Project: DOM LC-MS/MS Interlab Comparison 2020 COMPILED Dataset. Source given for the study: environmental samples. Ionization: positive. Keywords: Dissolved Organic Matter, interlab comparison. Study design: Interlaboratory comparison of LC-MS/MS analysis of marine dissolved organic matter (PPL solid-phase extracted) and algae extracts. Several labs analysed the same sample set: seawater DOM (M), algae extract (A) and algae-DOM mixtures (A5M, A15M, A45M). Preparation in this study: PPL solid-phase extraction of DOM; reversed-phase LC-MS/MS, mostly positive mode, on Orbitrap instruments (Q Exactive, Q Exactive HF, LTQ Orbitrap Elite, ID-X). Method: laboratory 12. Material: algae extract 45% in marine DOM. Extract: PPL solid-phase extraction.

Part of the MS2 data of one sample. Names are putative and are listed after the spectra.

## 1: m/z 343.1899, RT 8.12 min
large, >20%: 55.0555 [C4H7+], 57.0711 [C4H9+], 81.0710 [C6H9+], 83.0867 [C6H11+], 95.0865 [C7H11+], 98.9852, 101.0971 [C6H13O+], 143.0111, 240.2332, 243.1004. small, <20%: 107.0866 [C8H11+], 125.0006, 151.1126 [C10H15O+], 343.1899 [C21H27O4+ (precursor)].
## 2: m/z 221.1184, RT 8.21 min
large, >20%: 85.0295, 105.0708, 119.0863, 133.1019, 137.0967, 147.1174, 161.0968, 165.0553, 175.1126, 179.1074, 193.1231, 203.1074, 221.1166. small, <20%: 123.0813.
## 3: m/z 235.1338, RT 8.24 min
large, >20%: 81.0709 [C6H9+], 93.0709 [C7H9+], 95.0865 [C7H11+], 107.0863 [C8H11+], 119.0863 [C9H11+], 133.1019, 147.1175 [C11H15+ loss of C3H4O3], 161.1332 [C12H17+ loss of C2H2O3], 175.0763, 175.1125 [C12H15O+ loss of C2H4O2], 189.1284 [C13H17O+ loss of CH2O2], 193.1230, 217.1232 [C14H17O2+ loss of H2O], 235.1323 [C14H19O3+ (precursor)].
## 4: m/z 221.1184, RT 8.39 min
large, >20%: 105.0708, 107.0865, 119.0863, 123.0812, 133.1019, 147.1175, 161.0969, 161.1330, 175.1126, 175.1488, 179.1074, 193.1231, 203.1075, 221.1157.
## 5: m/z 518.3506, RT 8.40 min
large, >20%: 500.3396 [C30H46NO5+ loss of H2O], 518.3507 [C30H48NO6+ (precursor)]. small, <20%: 81.0710 [C6H9+], 93.0710 [C7H9+], 95.0865 [C7H11+], 105.0709 [C8H9+], 107.0864 [C8H11+], 109.1020 [C8H13+], 119.0867 [C9H11+], 121.1021, 123.0814, 133.1020, 482.3273 [C30H44NO4+ loss of 2 H2O], 501.3431.
## 6: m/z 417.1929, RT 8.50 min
large, >20%: 59.0504 [C3H7O+], 109.0293 [C6H5O2+]. small, <20%: 57.0347 [C3H5O+], 81.0346 [C5H5O+], 81.0710 [C6H9+], 83.0502 [C5H7O+], 87.0452 [C4H7O2+], 95.0866 [C7H11+], 111.0451 [C6H7O2+], 115.0760 [C6H11O2+], 125.0241 [C6H5O3+], 139.0760 [C8H11O2+], 167.0710 [C9H11O3+], 417.1935 [C23H29O7+ (precursor)].
## 7: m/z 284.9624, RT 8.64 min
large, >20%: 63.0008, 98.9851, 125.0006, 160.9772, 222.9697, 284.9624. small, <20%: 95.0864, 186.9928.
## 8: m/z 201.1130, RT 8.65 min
large, >20%: 95.0865 [C7H11+], 109.1021 [C8H13+ loss of C2H4O4], 119.0863 [C9H11+ loss of CH6O4], 137.0967 [C9H13O+ loss of CH2O2 + H2O], 201.1127 [C10H17O4+ (precursor)]. small, <20%: 59.0503 [C3H7O+], 67.0553 [C5H7+], 85.0294 [C4H5O2+], 91.0552 [C7H7+], 93.0708 [C7H9+], 101.0242, 147.0811 [C10H11O+ loss of 3 H2O], 155.1073 [C9H15O2+ loss of CH2O2], 165.0917 [C10H13O2+ loss of 2 H2O].

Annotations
1 (343.1899): The ion is C21H27O4+. May be an in-source fragment. Estimated probability 0.94.
2 (221.1184): Unknown.
3 (235.1338): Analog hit: Dihydroartemisinin | CC1CCC2C(C)C(O)OC3OC4(C)CCC1C32OO4 | [M+H-2H2O]+ | delta -14.0157 | -CH2. Ion formula C14H19O3+. Treat the relationship as a lead only.
4 (221.1184): Unknown.
5 (518.3506): Ion formula probably C30H48NO6+.
6 (417.1929): The ion is C23H29O7+. Estimated probability 1.00.
7 (284.9624): C6H13Cl3O4P+; most likely C6H12Cl3O4P as [M+H]+. No structure assigned. Estimated probability 0.98.
Ranked candidates for C6H12Cl3O4P [M+H]+: Tris(2-chloroethyl) phosphate, O=P(OCCCl)(OCCCl)OCCCl: 36% | other: 64%
8 (201.1130): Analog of Azelaic acid (O=C(O)CCCCCCCC(=O)O); mass difference +12.0000, +C. Ion C10H17O4+, neutral C10H16O4. Treat the relationship as a lead only.
